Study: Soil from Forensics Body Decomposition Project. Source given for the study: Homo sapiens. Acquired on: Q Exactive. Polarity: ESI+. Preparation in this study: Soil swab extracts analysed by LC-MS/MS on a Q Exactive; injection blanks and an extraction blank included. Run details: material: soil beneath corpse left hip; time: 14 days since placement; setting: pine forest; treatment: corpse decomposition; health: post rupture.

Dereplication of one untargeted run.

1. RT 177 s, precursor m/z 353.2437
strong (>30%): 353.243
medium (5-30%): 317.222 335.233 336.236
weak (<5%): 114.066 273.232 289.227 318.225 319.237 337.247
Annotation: Ion C19H33N2O4+, likely [M+H]+ of C19H32N2O4; structure open. (p = 0.96).
Annotated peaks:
353.243 = C19H33N2O4+ (precursor)
335.233 = C19H31N2O3+
317.222 = C19H29N2O2+
289.227 = C18H29N2O+

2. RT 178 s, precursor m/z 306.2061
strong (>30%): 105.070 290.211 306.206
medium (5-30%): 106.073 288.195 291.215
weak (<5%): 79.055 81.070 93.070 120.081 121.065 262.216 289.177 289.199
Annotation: The ion is C18H28NO3+. (p = 1.00).
Annotated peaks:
306.206 = C18H28NO3+ (precursor)
288.195 = C18H26NO2+
105.070 = C8H9+

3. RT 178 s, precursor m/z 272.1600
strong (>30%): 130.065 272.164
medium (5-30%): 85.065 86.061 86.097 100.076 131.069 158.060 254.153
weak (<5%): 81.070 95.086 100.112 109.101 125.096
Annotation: Level 4: C12H21N3O4 | [M+H]+.
Annotated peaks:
272.164 = C12H22N3O4+ (precursor)
158.060 = C10H8NO+
130.065 = C9H8N+
109.101 = C8H13+
100.112 = C6H14N+
100.076 = C5H10NO+
95.086 = C7H11+
86.097 = C5H12N+
86.061 = C4H8NO+
85.065 = C5H9O+

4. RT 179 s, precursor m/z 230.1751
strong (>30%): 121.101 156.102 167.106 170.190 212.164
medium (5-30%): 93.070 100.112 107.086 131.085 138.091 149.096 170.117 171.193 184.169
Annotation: The ion is C12H24NO3+. (p = 1.00).
Annotated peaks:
212.164 = C12H22NO2+
184.169 = C11H22NO+
170.117 = C9H16NO2+
167.106 = C10H15O2+
156.102 = C8H14NO2+
149.096 = C10H13O+
131.085 = C10H11+
107.086 = C8H11+
100.112 = C6H14N+
93.070 = C7H9+

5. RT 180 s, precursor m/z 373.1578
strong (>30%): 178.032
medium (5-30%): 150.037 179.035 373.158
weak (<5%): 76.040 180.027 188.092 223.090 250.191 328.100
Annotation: Neutral formula C20H24N2O3S ([M+H]+); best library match Desacetyldiltiazem, SMILES COc1ccc(C2Sc3ccccc3N(CCN(C)C)C(=O)C2O)cc1.
Annotated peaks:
373.158 = C20H25N2O3S+ (precursor)
328.100 = C18H18NO3S+
223.090 = C11H15N2OS+
178.032 = C9H8NOS+
150.037 = C8H8NS+

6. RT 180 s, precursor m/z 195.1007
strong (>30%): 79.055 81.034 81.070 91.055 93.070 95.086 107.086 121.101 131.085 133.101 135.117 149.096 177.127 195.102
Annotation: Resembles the [M+H]+ spectrum of 3a-hydroxy-3,5a,9-trimethyl-2H,3H,3aH,4H,5H,5aH,6H,7H,8H,9bH-naphtho[1,2-b]furan-2-one (CC1=C2C3OC(=O)C(C)C3(O)CCC2(C)CCC1, m/z 251.1642); the precursor differs by -C4H8. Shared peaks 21, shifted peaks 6. So [M+H]+ of C11H14O3. The scaffold is a hypothesis.
Annotated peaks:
195.102 = C11H15O3+ (precursor)
149.096 = C10H13O+
131.085 = C10H11+
107.086 = C8H11+
95.086 = C7H11+
93.070 = C7H9+
91.055 = C7H7+
81.070 = C6H9+
81.034 = C5H5O+
79.055 = C6H7+

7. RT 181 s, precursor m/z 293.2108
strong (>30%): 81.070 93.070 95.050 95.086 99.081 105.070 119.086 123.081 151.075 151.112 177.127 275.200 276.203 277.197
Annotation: Formula C18H28O3, ion [M+H]+. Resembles 8-[3-oxo-2-[(E)-pent-2-enyl]cyclopenten-1-yl]octanoic acid (CCC=CCC1=C(CCCCCCCC(=O)O)CCC1=O) but not peak for peak; possibly an isomer.
Annotated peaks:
275.200 = C18H27O2+
177.127 = C12H17O+
123.081 = C8H11O+
119.086 = C9H11+
105.070 = C8H9+
95.086 = C7H11+
95.050 = C6H7O+
93.070 = C7H9+
81.070 = C6H9+

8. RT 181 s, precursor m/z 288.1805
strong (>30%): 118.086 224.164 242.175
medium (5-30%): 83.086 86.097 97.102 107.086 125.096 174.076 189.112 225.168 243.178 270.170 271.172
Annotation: Ion C14H26NO5+, likely [M+H]+ of C14H25NO5; structure open. (p = 0.97).
Annotated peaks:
270.170 = C14H24NO4+
242.175 = C13H24NO3+
224.164 = C13H22NO2+
189.112 = C9H17O4+
174.076 = C7H12NO4+
118.086 = C5H12NO2+
107.086 = C8H11+
97.102 = C7H13+
86.097 = C5H12N+
83.086 = C6H11+

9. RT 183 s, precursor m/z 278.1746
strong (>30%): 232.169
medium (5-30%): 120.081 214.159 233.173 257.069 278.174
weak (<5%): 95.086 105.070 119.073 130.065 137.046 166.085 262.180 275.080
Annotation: Ion C16H24NO3+, likely [M+H]+ of C16H23NO3; structure open. (p = 0.96).
Ranked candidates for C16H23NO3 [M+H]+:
CCCCCC(=O)CNC(Cc1ccccc1)C(=O)O (in silico), p=0.18
not listed, p=0.82
Annotated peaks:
278.174 = C16H24NO3+ (precursor)
232.169 = C15H22NO+
214.159 = C15H20N+
120.081 = C8H10N+
105.070 = C8H9+

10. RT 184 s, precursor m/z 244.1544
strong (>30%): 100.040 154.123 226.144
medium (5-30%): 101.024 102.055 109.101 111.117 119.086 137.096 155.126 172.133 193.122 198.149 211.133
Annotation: The ion is C12H22NO4+. (p = 0.99).
Annotated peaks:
226.144 = C12H20NO3+
198.149 = C11H20NO2+
172.133 = C9H18NO2+
154.123 = C9H16NO+
137.096 = C9H13O+
119.086 = C9H11+
111.117 = C8H15+
109.101 = C8H13+
102.055 = C4H8NO2+
101.024 = C4H5O3+
100.040 = C4H6NO2+

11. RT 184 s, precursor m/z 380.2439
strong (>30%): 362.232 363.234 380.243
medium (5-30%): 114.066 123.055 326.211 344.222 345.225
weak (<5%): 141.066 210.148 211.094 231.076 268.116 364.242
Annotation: The ion is C21H34NO5+. (p = 0.99).
Annotated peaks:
380.243 = C21H34NO5+ (precursor)
362.232 = C21H32NO4+
344.222 = C21H30NO3+
326.211 = C21H28NO2+

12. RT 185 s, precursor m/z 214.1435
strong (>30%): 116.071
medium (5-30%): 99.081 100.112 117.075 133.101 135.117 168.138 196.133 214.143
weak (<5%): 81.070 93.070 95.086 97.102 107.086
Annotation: The ion is C11H20NO3+. (p = 1.00).
Annotated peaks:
214.143 = C11H20NO3+ (precursor)
196.133 = C11H18NO2+
168.138 = C10H18NO+
135.117 = C10H15+
116.071 = C5H10NO2+
107.086 = C8H11+
100.112 = C6H14N+
99.081 = C6H11O+
97.102 = C7H13+
95.086 = C7H11+
93.070 = C7H9+
81.070 = C6H9+

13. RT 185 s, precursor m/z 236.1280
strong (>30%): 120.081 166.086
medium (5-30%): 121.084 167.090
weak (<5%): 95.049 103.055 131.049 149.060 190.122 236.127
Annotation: [M+H]+ of Phe-C4:0 (C13H17NO3); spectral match. CCCC(=O)NC(Cc1ccccc1)C(=O)O.
Annotated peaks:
236.127 = C13H18NO3+ (precursor)
190.122 = C12H16NO+
166.086 = C9H12NO2+
149.060 = C9H9O2+
131.049 = C9H7O+
120.081 = C8H10N+ phenylalanine immonium
103.055 = C8H7+
95.049 = C6H7O+

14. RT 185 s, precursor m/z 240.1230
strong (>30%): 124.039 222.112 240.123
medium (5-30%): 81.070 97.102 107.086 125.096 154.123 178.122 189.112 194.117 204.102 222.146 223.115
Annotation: Ion C12H18NO4+, likely [M+H]+ of C12H17NO4; structure open. (p = 0.96).
Ranked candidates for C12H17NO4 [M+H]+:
8-(2,5-dioxopyrrol-1-yl)octanoic acid, O=C(O)CCCCCCCN1C(=O)C=CC1=O, p=0.12
O=C(O)CCCCCCCC(=O)c1ncco1 (in silico), p=0.05
not listed, p=0.83
Annotated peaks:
240.123 = C12H18NO4+ (precursor)
222.112 = C12H16NO3+
204.102 = C12H14NO2+
194.117 = C11H16NO2+
178.122 = C11H16NO+
154.123 = C9H16NO+
124.039 = C6H6NO2+
107.086 = C8H11+
97.102 = C7H13+
81.070 = C6H9+

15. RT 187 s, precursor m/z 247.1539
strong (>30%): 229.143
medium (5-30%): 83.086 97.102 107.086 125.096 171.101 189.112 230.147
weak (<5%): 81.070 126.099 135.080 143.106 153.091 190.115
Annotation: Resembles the [M+H]+ spectrum of Azelaic acid (O=C(O)CCCCCCCC(=O)O, m/z 189.1121); the precursor differs by +C3H6O. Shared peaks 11, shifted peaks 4. Likely C12H22O5, observed as [M+H]+. The link is tentative.
Annotated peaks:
229.143 = C12H21O4+
171.101 = C9H15O3+
153.091 = C9H13O2+
143.106 = C8H15O2+
135.080 = C9H11O+
107.086 = C8H11+
97.102 = C7H13+
83.086 = C6H11+
81.070 = C6H9+

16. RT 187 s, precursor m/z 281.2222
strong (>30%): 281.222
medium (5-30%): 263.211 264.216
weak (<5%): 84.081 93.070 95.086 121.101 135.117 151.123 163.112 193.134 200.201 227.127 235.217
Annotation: Ion C16H29N2O2+, likely [M+H]+ of C16H28N2O2; structure open. (p = 0.94).
Annotated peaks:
281.222 = C16H29N2O2+ (precursor)
263.211 = C16H27N2O+
163.112 = C11H15O+

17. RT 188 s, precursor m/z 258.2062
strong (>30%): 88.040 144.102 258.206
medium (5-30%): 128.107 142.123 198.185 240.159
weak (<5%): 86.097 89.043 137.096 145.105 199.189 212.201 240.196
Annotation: The ion is C14H28NO3+. (p = 0.97).
Annotated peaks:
258.206 = C14H28NO3+ (precursor)
198.185 = C12H24NO+
144.102 = C7H14NO2+
142.123 = C8H16NO+
128.107 = C7H14NO+
88.040 = C3H6NO2+

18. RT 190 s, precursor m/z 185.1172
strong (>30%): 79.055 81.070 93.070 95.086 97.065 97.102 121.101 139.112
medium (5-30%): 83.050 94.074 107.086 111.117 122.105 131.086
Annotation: Ion C10H17O3+, likely [M+H]+ of C10H16O3; structure open. (p = 0.87).
Annotated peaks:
139.112 = C9H15O+
131.086 = C10H11+
111.117 = C8H15+
107.086 = C8H11+
97.102 = C7H13+
97.065 = C6H9O+
95.086 = C7H11+
93.070 = C7H9+
83.050 = C5H7O+
81.070 = C6H9+
79.055 = C6H7+

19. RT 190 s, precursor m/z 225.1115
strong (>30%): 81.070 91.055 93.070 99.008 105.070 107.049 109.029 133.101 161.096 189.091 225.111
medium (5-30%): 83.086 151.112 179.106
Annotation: The ion is C12H17O4+. (p = 1.00).
Annotated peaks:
225.111 = C12H17O4+ (precursor)
189.091 = C12H13O2+
179.106 = C11H15O2+
161.096 = C11H13O+
151.112 = C10H15O+
109.029 = C6H5O2+
107.049 = C7H7O+
105.070 = C8H9+
99.008 = C4H3O3+
93.070 = C7H9+
91.055 = C7H7+
83.086 = C6H11+
81.070 = C6H9+

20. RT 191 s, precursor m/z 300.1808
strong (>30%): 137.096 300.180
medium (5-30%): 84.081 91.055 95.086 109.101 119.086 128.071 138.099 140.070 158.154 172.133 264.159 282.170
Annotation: The ion is C15H26NO5+. (p = 0.99).
Annotated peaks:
300.180 = C15H26NO5+ (precursor)
282.170 = C15H24NO4+
264.159 = C15H22NO3+
172.133 = C9H18NO2+
158.154 = C9H20NO+
140.070 = C7H10NO2+
137.096 = C9H13O+
128.071 = C6H10NO2+
119.086 = C9H11+
109.101 = C8H13+
95.086 = C7H11+
91.055 = C7H7+
84.081 = C5H10N+

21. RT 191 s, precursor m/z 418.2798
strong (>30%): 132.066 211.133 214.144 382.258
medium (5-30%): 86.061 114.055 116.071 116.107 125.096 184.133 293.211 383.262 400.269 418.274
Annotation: Ion C21H40NO7+, likely [M+H]+ of C21H39NO7; structure open. (p = 0.95).
Ranked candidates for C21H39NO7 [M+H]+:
O=CCCC(NC(=O)CCCCCCCC(O)C(O)CCCCCCO)C(=O)O, p=0.07
Sphingofungin E, CCCCCCC(=O)CCCCCCC=CC(O)C(O)C(O)C(N)(CO)C(=O)O, p=0.06
not listed, p=0.87
Annotated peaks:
400.269 = C21H38NO6+
382.258 = C21H36NO5+
293.211 = C18H29O3+
214.144 = C11H20NO3+
211.133 = C12H19O3+
184.133 = C10H18NO2+
132.066 = C5H10NO3+
116.107 = C6H14NO+
116.071 = C5H10NO2+
114.055 = C5H8NO2+
86.061 = C4H8NO+

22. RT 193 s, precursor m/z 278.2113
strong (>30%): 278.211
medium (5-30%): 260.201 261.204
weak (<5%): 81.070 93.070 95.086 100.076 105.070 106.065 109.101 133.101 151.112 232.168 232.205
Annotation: Ion C17H28NO2+, likely [M+H]+ of C17H27NO2; structure open. (p = 0.97).
Annotated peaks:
278.211 = C17H28NO2+ (precursor)
260.201 = C17H26NO+
106.065 = C7H8N+

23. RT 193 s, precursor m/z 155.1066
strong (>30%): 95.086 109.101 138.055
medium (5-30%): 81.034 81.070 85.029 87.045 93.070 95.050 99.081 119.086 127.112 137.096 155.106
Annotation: The ion is C9H15O2+. (p = 1.00).
Annotated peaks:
155.106 = C9H15O2+ (precursor)
137.096 = C9H13O+
127.112 = C8H15O+
119.086 = C9H11+
109.101 = C8H13+
99.081 = C6H11O+
95.086 = C7H11+
95.050 = C6H7O+
93.070 = C7H9+
87.045 = C4H7O2+
85.029 = C4H5O2+
81.070 = C6H9+
81.034 = C5H5O+

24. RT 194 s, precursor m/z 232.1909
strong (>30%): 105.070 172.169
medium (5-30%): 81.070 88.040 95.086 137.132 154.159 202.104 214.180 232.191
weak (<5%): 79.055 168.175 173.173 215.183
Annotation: Ion C12H26NO3+, likely [M+H]+ of C12H25NO3; structure open. (p = 0.98).
Ranked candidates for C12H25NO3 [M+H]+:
CCCCCCCCC(O)C(N)CC(=O)O (in silico), p=0.08
12-amino-3-hydroxydodecanoic acid, NCCCCCCCCCC(O)CC(=O)O, p=0.03
not listed, p=0.89
Annotated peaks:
232.191 = C12H26NO3+ (precursor)
214.180 = C12H24NO2+
172.169 = C10H22NO+
154.159 = C10H20N+
137.132 = C10H17+
105.070 = C8H9+
95.086 = C7H11+
88.040 = C3H6NO2+
81.070 = C6H9+
79.055 = C6H7+

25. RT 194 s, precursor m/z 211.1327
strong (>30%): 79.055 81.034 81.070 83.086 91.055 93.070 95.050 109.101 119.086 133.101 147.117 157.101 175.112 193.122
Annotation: The ion is C12H19O3+. (p = 1.00) May be an in-source fragment of 21.
Annotated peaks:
193.122 = C12H17O2+
175.112 = C12H15O+
157.101 = C12H13+
147.117 = C11H15+
119.086 = C9H11+
109.101 = C8H13+
95.050 = C6H7O+
93.070 = C7H9+
91.055 = C7H7+
83.086 = C6H11+
81.070 = C6H9+
81.034 = C5H5O+
79.055 = C6H7+

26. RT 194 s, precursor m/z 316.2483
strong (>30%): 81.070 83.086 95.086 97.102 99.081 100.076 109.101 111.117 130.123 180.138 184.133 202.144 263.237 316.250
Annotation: The ion is C17H34NO4+. (p = 0.94).
Annotated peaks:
316.250 = C17H34NO4+ (precursor)
202.144 = C10H20NO3+
184.133 = C10H18NO2+
111.117 = C8H15+
109.101 = C8H13+
99.081 = C6H11O+
97.102 = C7H13+
95.086 = C7H11+
83.086 = C6H11+
81.070 = C6H9+

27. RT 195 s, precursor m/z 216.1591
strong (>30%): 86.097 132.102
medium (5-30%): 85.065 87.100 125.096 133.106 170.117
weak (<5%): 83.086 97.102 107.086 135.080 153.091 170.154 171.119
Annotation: The ion is C11H22NO3+. (p = 1.00).
Annotated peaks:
170.154 = C10H20NO+
170.117 = C9H16NO2+
132.102 = C6H14NO2+
107.086 = C8H11+
97.102 = C7H13+
86.097 = C5H12N+
85.065 = C5H9O+

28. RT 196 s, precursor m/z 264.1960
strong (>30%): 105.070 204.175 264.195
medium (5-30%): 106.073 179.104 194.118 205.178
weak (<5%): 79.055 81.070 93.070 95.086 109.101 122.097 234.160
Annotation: Ion C16H26NO2+, likely [M+H]+ of C16H25NO2; structure open. (p = 0.91).
Annotated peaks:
264.195 = C16H26NO2+ (precursor)
204.175 = C14H22N+
194.118 = C11H16NO2+
105.070 = C8H9+
95.086 = C7H11+

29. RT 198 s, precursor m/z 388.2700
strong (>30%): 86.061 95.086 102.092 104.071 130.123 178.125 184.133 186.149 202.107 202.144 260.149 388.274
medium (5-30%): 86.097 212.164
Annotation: Tentative composition C20H38NO6+. (p = 0.86).
Annotated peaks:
388.274 = C20H38NO6+ (precursor)
260.149 = C12H22NO5+
212.164 = C12H22NO2+
202.144 = C10H20NO3+
202.107 = C9H16NO4+
186.149 = C10H20NO2+
184.133 = C10H18NO2+
130.123 = C7H16NO+
104.071 = C4H10NO2+
102.092 = C5H12NO+
95.086 = C7H11+
86.097 = C5H12N+
86.061 = C4H8NO+

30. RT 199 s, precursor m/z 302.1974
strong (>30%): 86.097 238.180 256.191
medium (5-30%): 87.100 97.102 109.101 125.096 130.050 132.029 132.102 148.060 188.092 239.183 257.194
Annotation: Ion C15H28NO5+, likely [M+H]+ of C15H27NO5; structure open. (p = 0.96).
Ranked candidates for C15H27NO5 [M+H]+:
9-[[(1S)-1-carboxy-3-methylbutyl]amino]-9-oxononanoic acid, CC(C)CC(NC(=O)CCCCCCCC(=O)O)C(=O)O (in silico), p=0.12
CCC(C)C(NC(=O)CCCCCCCC(=O)O)C(=O)O (in silico), p=0.03
not listed, p=0.85
Annotated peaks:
256.191 = C14H26NO3+
238.180 = C14H24NO2+
188.092 = C8H14NO4+
148.060 = C5H10NO4+
132.102 = C6H14NO2+
132.029 = C4H6NO4+
130.050 = C5H8NO3+
109.101 = C8H13+
97.102 = C7H13+
86.097 = C5H12N+
